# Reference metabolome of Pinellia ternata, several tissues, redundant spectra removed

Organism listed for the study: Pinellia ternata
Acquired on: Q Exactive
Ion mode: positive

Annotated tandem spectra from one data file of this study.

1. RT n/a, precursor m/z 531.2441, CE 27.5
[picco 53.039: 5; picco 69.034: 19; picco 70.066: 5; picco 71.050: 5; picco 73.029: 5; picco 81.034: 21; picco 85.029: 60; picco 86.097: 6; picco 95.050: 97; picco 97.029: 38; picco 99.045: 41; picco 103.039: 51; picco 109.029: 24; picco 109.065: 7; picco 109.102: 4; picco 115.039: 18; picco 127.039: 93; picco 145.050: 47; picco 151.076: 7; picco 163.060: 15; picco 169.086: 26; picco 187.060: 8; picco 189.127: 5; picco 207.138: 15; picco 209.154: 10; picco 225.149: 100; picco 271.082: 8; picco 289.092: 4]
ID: The ion is C25H39O12+.
Peak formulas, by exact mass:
53.039 C4H5+
69.034 C4H5O+
71.050 C4H7O+
73.029 C3H5O2+
81.034 C5H5O+
85.029 C4H5O2+
95.050 C6H7O+
97.029 C5H5O2+
99.045 C5H7O2+
103.039 C4H7O3+
109.029 C6H5O2+
109.065 C7H9O+
109.102 C8H13+
115.039 C5H7O3+
127.039 C6H7O3+
145.050 C6H9O4+
151.076 C9H11O2+
163.060 C6H11O5+
169.086 C9H13O3+
187.060 C8H11O5+
189.127 C13H17O+
207.138 C13H19O2+
209.154 C13H21O2+
225.149 C13H21O3+
271.082 C12H15O7+
289.092 C12H17O8+

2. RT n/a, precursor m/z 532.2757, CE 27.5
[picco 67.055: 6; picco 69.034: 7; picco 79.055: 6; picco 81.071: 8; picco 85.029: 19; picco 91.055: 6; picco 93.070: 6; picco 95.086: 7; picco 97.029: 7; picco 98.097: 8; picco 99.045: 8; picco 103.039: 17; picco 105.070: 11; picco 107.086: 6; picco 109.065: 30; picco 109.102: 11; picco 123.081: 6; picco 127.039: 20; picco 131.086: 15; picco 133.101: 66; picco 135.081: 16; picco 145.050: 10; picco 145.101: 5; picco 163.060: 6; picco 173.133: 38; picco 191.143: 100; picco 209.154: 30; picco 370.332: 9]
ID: C25H42NO11+; most likely C25H38O11 as [M+NH4]+. No structure assigned.
Peak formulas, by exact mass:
67.055 C5H7+
69.034 C4H5O+
79.055 C6H7+
81.071 C6H9+
85.029 C4H5O2+
91.055 C7H7+
93.070 C7H9+
95.086 C7H11+
97.029 C5H5O2+
99.045 C5H7O2+
103.039 C4H7O3+
105.070 C8H9+
107.086 C8H11+
109.065 C7H9O+
109.102 C8H13+
123.081 C8H11O+
127.039 C6H7O3+
131.086 C10H11+
133.101 C10H13+
135.081 C9H11O+
145.050 C6H9O4+
145.101 C11H13+
163.060 C6H11O5+
173.133 C13H17+
191.143 C13H19O+
209.154 C13H21O2+

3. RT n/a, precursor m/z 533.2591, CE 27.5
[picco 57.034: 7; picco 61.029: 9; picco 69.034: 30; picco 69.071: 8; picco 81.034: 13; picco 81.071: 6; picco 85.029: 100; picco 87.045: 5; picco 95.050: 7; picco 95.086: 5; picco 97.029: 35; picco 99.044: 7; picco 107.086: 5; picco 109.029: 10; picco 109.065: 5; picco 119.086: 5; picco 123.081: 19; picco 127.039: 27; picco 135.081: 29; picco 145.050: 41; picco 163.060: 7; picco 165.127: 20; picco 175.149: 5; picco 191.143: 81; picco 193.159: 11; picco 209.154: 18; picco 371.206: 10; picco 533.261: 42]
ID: The ion is C25H41O12+.
Peak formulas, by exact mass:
57.034 C3H5O+
61.029 C2H5O2+
69.034 C4H5O+
69.071 C5H9+
81.034 C5H5O+
81.071 C6H9+
85.029 C4H5O2+
87.045 C4H7O2+
95.050 C6H7O+
95.086 C7H11+
97.029 C5H5O2+
99.044 C5H7O2+
107.086 C8H11+
109.029 C6H5O2+
109.065 C7H9O+
119.086 C9H11+
123.081 C8H11O+
127.039 C6H7O3+
135.081 C9H11O+
145.050 C6H9O4+
163.060 C6H11O5+
165.127 C11H17O+
175.149 C13H19+
191.143 C13H19O+
193.159 C13H21O+
209.154 C13H21O2+
371.206 C19H31O7+ loss of C6H10O5
533.261 C25H41O12+ precursor

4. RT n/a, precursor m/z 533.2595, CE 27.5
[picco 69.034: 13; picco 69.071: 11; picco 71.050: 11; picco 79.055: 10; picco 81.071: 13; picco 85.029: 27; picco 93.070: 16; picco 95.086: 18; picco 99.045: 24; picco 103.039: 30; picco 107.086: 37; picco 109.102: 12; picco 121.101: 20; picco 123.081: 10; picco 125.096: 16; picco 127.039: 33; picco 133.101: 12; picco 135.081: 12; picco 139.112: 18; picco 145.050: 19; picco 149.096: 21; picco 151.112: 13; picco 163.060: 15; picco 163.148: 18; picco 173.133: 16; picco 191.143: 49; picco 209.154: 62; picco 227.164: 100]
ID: The ion is C25H41O12+.
Peak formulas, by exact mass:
69.034 C4H5O+
69.071 C5H9+
71.050 C4H7O+
79.055 C6H7+
81.071 C6H9+
85.029 C4H5O2+
93.070 C7H9+
95.086 C7H11+
99.045 C5H7O2+
103.039 C4H7O3+
107.086 C8H11+
109.102 C8H13+
121.101 C9H13+
123.081 C8H11O+
125.096 C8H13O+
127.039 C6H7O3+
133.101 C10H13+
135.081 C9H11O+
139.112 C9H15O+
145.050 C6H9O4+
149.096 C10H13O+
151.112 C10H15O+
163.060 C6H11O5+
163.148 C12H19+
173.133 C13H17+
191.143 C13H19O+
209.154 C13H21O2+
227.164 C13H23O3+

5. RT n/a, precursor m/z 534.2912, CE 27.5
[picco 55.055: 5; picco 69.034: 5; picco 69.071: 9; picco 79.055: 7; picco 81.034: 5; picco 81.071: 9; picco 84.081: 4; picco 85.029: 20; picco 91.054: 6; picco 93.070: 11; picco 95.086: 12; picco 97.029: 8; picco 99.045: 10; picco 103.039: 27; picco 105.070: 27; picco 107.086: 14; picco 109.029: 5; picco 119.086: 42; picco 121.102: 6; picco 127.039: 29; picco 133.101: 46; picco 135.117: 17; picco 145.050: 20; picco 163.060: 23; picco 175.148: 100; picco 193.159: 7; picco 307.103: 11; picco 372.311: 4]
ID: C25H44NO11+; most likely C25H40O11 as [M+NH4]+. No structure assigned.
Peak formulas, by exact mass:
55.055 C4H7+
69.034 C4H5O+
69.071 C5H9+
79.055 C6H7+
81.034 C5H5O+
81.071 C6H9+
85.029 C4H5O2+
91.054 C7H7+
93.070 C7H9+
95.086 C7H11+
97.029 C5H5O2+
99.045 C5H7O2+
103.039 C4H7O3+
105.070 C8H9+
107.086 C8H11+
109.029 C6H5O2+
119.086 C9H11+
121.102 C9H13+
127.039 C6H7O3+
133.101 C10H13+
135.117 C10H15+
145.050 C6H9O4+
163.060 C6H11O5+
175.148 C13H19+
193.159 C13H21O+
307.103 C12H19O9+
372.311 C21H42NO4+ loss of C4H2O7

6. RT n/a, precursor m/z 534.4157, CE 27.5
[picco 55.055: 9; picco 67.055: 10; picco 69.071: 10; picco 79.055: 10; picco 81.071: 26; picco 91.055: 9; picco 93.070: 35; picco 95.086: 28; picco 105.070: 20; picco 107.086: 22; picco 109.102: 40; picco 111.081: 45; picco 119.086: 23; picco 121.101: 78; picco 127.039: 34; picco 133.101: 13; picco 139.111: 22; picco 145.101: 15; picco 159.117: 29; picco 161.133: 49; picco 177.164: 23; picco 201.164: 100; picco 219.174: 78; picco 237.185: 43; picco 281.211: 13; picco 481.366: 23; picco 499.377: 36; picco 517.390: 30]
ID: C32H56NO5+; most likely C32H52O5 as [M+NH4]+. No structure assigned.
Peak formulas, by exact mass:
55.055 C4H7+
67.055 C5H7+
69.071 C5H9+
79.055 C6H7+
81.071 C6H9+
91.055 C7H7+
93.070 C7H9+
95.086 C7H11+
105.070 C8H9+
107.086 C8H11+
109.102 C8H13+
111.081 C7H11O+
119.086 C9H11+
121.101 C9H13+
127.039 C6H7O3+
133.101 C10H13+
139.111 C9H15O+
145.101 C11H13+
159.117 C12H15+
161.133 C12H17+
177.164 C13H21+
201.164 C15H21+
219.174 C15H23O+
237.185 C15H25O2+
281.211 C17H29O3+
517.390 C32H53O5+ loss of NH3

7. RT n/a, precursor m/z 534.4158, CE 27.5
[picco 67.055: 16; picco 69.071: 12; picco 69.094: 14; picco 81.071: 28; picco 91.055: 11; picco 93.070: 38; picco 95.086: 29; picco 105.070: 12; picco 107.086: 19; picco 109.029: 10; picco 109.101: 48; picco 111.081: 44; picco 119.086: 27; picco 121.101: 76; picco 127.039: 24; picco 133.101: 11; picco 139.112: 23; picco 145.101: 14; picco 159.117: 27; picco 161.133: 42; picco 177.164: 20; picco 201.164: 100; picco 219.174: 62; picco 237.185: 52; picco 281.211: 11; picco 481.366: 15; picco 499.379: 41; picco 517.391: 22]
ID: C32H56NO5+; most likely C32H52O5 as [M+NH4]+. No structure assigned.
Peak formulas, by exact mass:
67.055 C5H7+
69.071 C5H9+
81.071 C6H9+
91.055 C7H7+
93.070 C7H9+
95.086 C7H11+
105.070 C8H9+
107.086 C8H11+
109.029 C6H5O2+
109.101 C8H13+
111.081 C7H11O+
119.086 C9H11+
121.101 C9H13+
127.039 C6H7O3+
133.101 C10H13+
139.112 C9H15O+
145.101 C11H13+
159.117 C12H15+
161.133 C12H17+
177.164 C13H21+
201.164 C15H21+
219.174 C15H23O+
237.185 C15H25O2+
281.211 C17H29O3+
499.379 C32H51O4+ loss of H2O + NH3
517.391 C32H53O5+ loss of NH3

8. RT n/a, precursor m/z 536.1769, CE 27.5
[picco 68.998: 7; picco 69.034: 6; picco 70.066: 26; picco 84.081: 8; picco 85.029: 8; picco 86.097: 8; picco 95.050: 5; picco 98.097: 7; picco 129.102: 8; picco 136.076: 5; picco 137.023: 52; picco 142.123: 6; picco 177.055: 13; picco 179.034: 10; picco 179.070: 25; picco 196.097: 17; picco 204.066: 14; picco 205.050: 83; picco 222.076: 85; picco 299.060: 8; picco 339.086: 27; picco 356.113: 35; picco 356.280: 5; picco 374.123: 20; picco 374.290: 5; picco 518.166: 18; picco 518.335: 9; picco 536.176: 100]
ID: The ion is C25H30NO12+.
Peak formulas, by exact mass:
68.998 C3HO2+
69.034 C4H5O+
70.066 C4H8N+
84.081 C5H10N+
85.029 C4H5O2+
86.097 C5H12N+
95.050 C6H7O+
98.097 C6H12N+
136.076 C8H10NO+
137.023 C7H5O3+
142.123 C8H16NO+
177.055 C10H9O3+
179.034 C9H7O4+
179.070 C10H11O3+
196.097 C10H14NO3+
204.066 C11H10NO3+
205.050 C11H9O4+
222.076 C11H12NO4+
339.086 C19H15O6+ loss of C6H15NO6
356.113 C19H18NO6+ loss of C6H12O6
374.123 C19H20NO7+ loss of C6H10O5
518.166 C25H28NO11+ loss of H2O
536.176 C25H30NO12+ precursor

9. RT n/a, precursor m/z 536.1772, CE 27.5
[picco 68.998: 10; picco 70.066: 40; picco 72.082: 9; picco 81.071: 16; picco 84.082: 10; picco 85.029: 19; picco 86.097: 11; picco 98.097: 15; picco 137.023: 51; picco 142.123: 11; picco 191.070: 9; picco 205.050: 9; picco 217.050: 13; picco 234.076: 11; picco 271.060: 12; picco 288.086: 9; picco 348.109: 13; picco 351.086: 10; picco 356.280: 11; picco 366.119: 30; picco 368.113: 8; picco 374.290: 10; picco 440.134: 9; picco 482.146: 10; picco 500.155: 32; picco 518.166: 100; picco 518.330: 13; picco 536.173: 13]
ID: C25H30NO12+; most likely C25H29NO12 as [M+H]+. No structure assigned.
Peak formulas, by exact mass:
68.998 C3HO2+
70.066 C4H8N+
72.082 C4H10N+
81.071 C6H9+
84.082 C5H10N+
85.029 C4H5O2+
86.097 C5H12N+
98.097 C6H12N+
137.023 C7H5O3+
142.123 C8H16NO+
191.070 C11H11O3+
205.050 C11H9O4+
217.050 C12H9O4+
234.076 C12H12NO4+
271.060 C15H11O5+
288.086 C15H14NO5+
348.109 C17H18NO7+ loss of C8H12O5
366.119 C17H20NO8+ loss of C8H10O4
368.113 C20H18NO6+ loss of C5H12O6
440.134 C23H22NO8+ loss of C2H8O4
482.146 C25H24NO9+ loss of 3 H2O
500.155 C25H26NO10+ loss of 2 H2O
518.166 C25H28NO11+ loss of H2O
536.173 C25H30NO12+ precursor

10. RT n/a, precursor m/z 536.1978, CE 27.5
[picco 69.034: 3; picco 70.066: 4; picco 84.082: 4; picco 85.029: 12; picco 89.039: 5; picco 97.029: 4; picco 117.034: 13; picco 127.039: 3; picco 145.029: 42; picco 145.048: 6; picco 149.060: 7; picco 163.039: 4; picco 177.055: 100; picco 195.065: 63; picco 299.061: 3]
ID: C22H34NO14+; most likely C22H30O14 as [M+NH4]+. No structure assigned.
Peak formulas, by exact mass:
85.029 C4H5O2+
89.039 C7H5+
97.029 C5H5O2+
117.034 C8H5O+
145.029 C9H5O2+
149.060 C9H9O2+
163.039 C9H7O3+
177.055 C10H9O3+
195.065 C10H11O4+
Structure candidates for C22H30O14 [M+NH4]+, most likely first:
0.07 COc1cc(C=CC(=O)O)ccc1OC1OC(COC2OC(CO)C(O)C(O)C2O)C(O)C(O)C1O (in silico)
0.04 COc1cc(C=CC(=O)O)ccc1OC1OC(CO)C(OC2OC(CO)C(O)C(O)C2O)C(O)C1O
0.03 COc1cc(C=CC(=O)O)ccc1OC1OC(CO)C(O)C(O)C1OC1OC(CO)C(O)C(O)C1O (in silico)
0.86 other

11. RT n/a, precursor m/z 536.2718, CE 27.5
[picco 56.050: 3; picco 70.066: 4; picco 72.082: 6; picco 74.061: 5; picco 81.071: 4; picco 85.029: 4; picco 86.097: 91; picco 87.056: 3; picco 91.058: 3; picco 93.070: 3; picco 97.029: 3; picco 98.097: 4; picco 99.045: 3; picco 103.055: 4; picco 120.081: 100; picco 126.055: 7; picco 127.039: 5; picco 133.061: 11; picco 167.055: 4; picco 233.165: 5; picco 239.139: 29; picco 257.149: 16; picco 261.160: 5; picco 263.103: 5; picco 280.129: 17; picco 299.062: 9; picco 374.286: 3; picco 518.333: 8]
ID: C25H38N5O8+; most likely C25H37N5O8 as [M+H]+. No structure assigned.
Peak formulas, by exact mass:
72.082 C4H10N+
74.061 C3H8NO+
85.029 C4H5O2+
86.097 C5H12N+
120.081 C8H10N+
126.055 C6H8NO2+
127.039 C6H7O3+
133.061 C4H9N2O3+
167.055 C5H11O6+
233.165 C14H21N2O+
239.139 C12H19N2O3+
257.149 C12H21N2O4+
261.160 C15H21N2O2+
263.103 C13H15N2O4+
280.129 C13H18N3O4+
299.062 C10H11N4O7+
Structure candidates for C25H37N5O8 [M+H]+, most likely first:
0.12 CC(=O)NC(C(=O)NC(CC(C)C)C(=O)NC(Cc1ccccc1)C(=O)NC(CC(N)=O)C(=O)O)C(C)O (in silico)
0.88 other

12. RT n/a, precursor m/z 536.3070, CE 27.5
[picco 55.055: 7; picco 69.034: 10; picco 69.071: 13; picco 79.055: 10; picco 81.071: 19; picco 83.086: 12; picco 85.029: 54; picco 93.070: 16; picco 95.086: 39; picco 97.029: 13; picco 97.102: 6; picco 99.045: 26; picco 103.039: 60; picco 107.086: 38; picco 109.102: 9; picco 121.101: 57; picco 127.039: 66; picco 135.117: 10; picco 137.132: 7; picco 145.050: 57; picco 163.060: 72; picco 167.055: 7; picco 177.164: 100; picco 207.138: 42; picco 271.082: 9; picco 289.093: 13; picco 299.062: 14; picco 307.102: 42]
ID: C25H46NO11+; most likely C25H42O11 as [M+NH4]+. No structure assigned.
Peak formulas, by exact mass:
55.055 C4H7+
69.034 C4H5O+
69.071 C5H9+
79.055 C6H7+
81.071 C6H9+
83.086 C6H11+
85.029 C4H5O2+
93.070 C7H9+
95.086 C7H11+
97.029 C5H5O2+
97.102 C7H13+
99.045 C5H7O2+
103.039 C4H7O3+
107.086 C8H11+
109.102 C8H13+
121.101 C9H13+
127.039 C6H7O3+
135.117 C10H15+
137.132 C10H17+
145.050 C6H9O4+
163.060 C6H11O5+
167.055 C5H11O6+
177.164 C13H21+
207.138 C13H19O2+
271.082 C12H15O7+
289.093 C12H17O8+
299.062 C9H15O11+
307.102 C12H19O9+
